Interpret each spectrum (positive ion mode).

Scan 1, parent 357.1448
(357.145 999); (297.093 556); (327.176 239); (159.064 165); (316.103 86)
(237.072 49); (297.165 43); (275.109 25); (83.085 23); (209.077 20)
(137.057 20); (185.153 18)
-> Not annotated. Elutes at 742 s.

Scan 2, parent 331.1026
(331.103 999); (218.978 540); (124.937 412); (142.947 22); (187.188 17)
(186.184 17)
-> Not annotated. Elutes at 703 s.

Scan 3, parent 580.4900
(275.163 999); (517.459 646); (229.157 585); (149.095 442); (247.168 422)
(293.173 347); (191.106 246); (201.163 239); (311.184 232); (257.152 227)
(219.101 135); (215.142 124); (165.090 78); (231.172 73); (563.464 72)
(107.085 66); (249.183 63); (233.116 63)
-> Ion C35H66NO5+, likely [M+NH4]+ of C35H62O5; structure open. (p = 0.98). Elutes at 741 s.
Assigned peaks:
- 563.464 C35H63O5+ (loss of NH3)
- 517.459 C34H61O3+ (loss of CH5NO2)
- 311.184 C17H27O5+
- 293.173 C17H25O4+
- 275.163 C17H23O3+
- 257.152 C17H21O2+
- 249.183 C16H25O2+
- 247.168 C16H23O2+
- 233.116 C14H17O3+
- 231.172 C16H23O+
- 229.157 C16H21O+
- 219.101 C13H15O3+
- 215.142 C15H19O+
- 201.163 C15H21+
- 191.106 C12H15O2+
- 165.090 C10H13O2+
- 149.095 C10H13O+
- 107.085 C8H11+

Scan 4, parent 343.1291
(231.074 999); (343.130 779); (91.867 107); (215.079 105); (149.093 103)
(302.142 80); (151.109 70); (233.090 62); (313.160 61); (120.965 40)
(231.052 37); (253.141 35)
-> Unassigned. Elutes at 716 s.

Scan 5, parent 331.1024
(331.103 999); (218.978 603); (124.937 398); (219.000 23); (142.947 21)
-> Unknown. Elutes at 728 s.

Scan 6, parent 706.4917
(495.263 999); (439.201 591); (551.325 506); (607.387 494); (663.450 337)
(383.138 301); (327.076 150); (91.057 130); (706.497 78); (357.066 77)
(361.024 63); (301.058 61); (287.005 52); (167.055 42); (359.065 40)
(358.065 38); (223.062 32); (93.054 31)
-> Unassigned. Elutes at 709 s.

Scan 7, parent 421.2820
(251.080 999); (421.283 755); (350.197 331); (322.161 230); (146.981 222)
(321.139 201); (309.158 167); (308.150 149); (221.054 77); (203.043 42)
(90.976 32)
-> Ion C27H37N2O2+, likely [M+H]+ of C27H36N2O2; structure open. Class: Anthracenes. (p = 0.93). Elutes at 743 s.
Ranked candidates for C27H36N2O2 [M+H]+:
- 0.14 CCCCCCCCNc1ccc(NCCCCC)c2c1C(=O)c1ccccc1C2=O (in silico)
- 0.06 1-(2-ethylhexylamino)-4-(pentylamino)anthracene-9,10-dione, CCCCCNc1ccc(NCC(CC)CCCC)c2c1C(=O)c1ccccc1C2=O
- 0.04 CCCCC(CC)CNc1ccc(NCCC(C)C)c2c1C(=O)c1ccccc1C2=O
- 0.76 something else
Assigned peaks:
- 421.283 C27H37N2O2+ (precursor)
- 350.197 C22H26N2O2+•
- 309.158 C19H21N2O2+ (loss of C8H16)
- 308.150 C19H20N2O2+•
- 251.080 C15H11N2O2+ (loss of C12H26)

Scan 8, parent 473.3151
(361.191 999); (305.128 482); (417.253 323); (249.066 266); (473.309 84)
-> Ion C29H46O3P+, likely [M+H]+ of C29H45O3P; structure open. Class: Benzene and substituted derivatives. (p = 0.92). Elutes at 701 s.
Ranked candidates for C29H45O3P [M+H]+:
- 0.25 CC(C)(C)c1ccc(OP(C)(=O)Oc2ccc(C(C)(C)C)cc2C(C)(C)C)c(C(C)(C)C)c1
- 0.14 bis(2,4-ditert-butylphenyl) methyl phosphite, COP(Oc1ccc(C(C)(C)C)cc1C(C)(C)C)Oc1ccc(C(C)(C)C)cc1C(C)(C)C
- 0.11 Cc1cc(C(C)(C)C)c(OP(O)Oc2ccc(C(C)(C)C)cc2C(C)(C)C)c(C(C)(C)C)c1
- 0.50 something else
Assigned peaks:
- 473.309 C29H46O3P+ (precursor)
- 417.253 C25H38O3P+ (loss of C4H8)
- 361.191 C21H30O3P+ (loss of C8H16)
- 305.128 C17H22O3P+ (loss of C12H24)
- 249.066 C13H14O3P+

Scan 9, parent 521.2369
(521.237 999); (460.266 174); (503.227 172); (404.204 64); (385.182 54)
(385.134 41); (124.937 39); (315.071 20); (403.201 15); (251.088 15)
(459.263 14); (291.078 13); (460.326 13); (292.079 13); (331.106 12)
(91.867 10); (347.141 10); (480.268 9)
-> No annotation. Elutes at 740 s.

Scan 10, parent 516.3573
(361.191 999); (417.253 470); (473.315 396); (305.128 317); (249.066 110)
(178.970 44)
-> Unassigned. Elutes at 703 s.

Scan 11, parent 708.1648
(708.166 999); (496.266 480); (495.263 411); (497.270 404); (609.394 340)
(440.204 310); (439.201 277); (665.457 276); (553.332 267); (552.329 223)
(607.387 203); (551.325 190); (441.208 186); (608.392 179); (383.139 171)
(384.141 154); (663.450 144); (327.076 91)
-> Unknown. Elutes at 710 s.

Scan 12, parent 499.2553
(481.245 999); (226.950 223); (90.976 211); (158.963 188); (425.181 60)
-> No confident match or formula. Elutes at 709 s.

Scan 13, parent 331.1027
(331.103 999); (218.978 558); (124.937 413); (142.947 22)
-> Unassigned. Elutes at 691 s.

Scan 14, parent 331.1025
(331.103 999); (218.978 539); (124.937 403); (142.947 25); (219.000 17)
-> Unassigned. Elutes at 709 s.

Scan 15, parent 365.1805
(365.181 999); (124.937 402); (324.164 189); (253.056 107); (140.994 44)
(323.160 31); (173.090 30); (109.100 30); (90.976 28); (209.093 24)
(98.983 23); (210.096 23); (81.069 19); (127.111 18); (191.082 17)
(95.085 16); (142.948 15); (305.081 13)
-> Not annotated. Elutes at 719 s.

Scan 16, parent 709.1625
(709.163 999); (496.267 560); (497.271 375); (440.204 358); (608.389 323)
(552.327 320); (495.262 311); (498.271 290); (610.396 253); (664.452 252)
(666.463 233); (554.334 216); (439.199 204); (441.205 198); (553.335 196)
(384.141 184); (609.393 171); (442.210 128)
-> No confident match or formula. Elutes at 711 s.

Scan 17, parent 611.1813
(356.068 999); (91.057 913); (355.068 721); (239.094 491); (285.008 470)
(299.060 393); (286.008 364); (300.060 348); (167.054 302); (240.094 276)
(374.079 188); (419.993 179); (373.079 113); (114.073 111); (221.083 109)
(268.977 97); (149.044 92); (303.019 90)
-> No annotation. Elutes at 690 s.

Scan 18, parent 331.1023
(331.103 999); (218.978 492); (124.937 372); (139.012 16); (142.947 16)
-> No annotation. Elutes at 716 s.

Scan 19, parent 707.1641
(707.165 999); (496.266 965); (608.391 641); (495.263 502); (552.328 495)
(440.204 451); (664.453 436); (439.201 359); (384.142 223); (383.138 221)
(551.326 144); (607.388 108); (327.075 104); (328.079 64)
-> Not annotated. Elutes at 710 s.

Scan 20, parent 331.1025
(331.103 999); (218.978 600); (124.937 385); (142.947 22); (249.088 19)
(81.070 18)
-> Not annotated. Elutes at 734 s.

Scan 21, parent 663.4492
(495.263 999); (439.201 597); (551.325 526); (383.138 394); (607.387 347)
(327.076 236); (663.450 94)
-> Putatively Tris(2,4-di-tert-butylphenyl)phosphate (C42H63O4P, [M+H]+): CC(C)(C)c1ccc(OP(=O)(Oc2ccc(C(C)(C)C)cc2C(C)(C)C)Oc2ccc(C(C)(C)C)cc2C(C)(C)C)c(C(C)(C)C)c1. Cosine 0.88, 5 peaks. Elutes at 717 s.
Assigned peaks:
- 663.450 C42H64O4P+ (precursor)
- 607.387 C38H56O4P+ (loss of C4H8)
- 551.325 C34H48O4P+ (loss of C8H16)
- 495.263 C30H40O4P+ (loss of C12H24)
- 439.201 C26H32O4P+
- 383.138 C22H24O4P+

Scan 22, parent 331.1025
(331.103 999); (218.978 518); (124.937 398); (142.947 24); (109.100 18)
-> Not annotated. Elutes at 722 s.

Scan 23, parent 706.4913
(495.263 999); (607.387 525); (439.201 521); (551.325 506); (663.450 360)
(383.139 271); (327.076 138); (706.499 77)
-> No confident match or formula. Elutes at 727 s.

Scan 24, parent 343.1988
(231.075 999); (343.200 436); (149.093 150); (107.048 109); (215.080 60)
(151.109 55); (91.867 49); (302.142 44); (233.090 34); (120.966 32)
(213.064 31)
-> Ion formula C16H33NaO4P+; adduct and structure open. Another ion of the same compound would help confirm this. (p = 0.93). Elutes at 720 s.
Assigned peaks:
- 343.200 C16H33NaO4P+ (precursor)
- 231.075 C8H17NaO4P+ (loss of C8H16)
- 215.080 C8H17NaO3P+ (loss of C8H16O)
- 151.109 C8H16NaO+ (loss of C8H17O3P)
- 149.093 C8H14NaO+ (loss of C8H19O3P)
- 107.048 C7H7O+

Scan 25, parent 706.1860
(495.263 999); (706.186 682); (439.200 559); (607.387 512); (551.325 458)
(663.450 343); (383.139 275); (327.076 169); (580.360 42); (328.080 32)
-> Unknown. Elutes at 732 s.

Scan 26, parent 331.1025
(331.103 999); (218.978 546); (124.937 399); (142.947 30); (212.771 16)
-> No annotation. Elutes at 740 s.

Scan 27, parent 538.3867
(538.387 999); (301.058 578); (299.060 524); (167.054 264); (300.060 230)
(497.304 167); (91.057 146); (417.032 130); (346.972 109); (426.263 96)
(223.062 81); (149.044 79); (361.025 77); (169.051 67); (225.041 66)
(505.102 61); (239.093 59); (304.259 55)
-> No annotation. Elutes at 702 s.

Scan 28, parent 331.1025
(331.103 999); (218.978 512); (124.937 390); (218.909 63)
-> Unassigned. Elutes at 697 s.

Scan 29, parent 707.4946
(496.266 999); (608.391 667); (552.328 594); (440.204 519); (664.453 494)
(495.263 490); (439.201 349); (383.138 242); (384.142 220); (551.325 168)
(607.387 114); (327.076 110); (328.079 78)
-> Unknown. Elutes at 711 s.

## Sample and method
Source given for the study: environmental samples
Instrument: Q Exactive
Time: time point B
Material: sea spray aerosol
Bloom: 2
Setting: BEAST 2018 mesocosm experiment
Title: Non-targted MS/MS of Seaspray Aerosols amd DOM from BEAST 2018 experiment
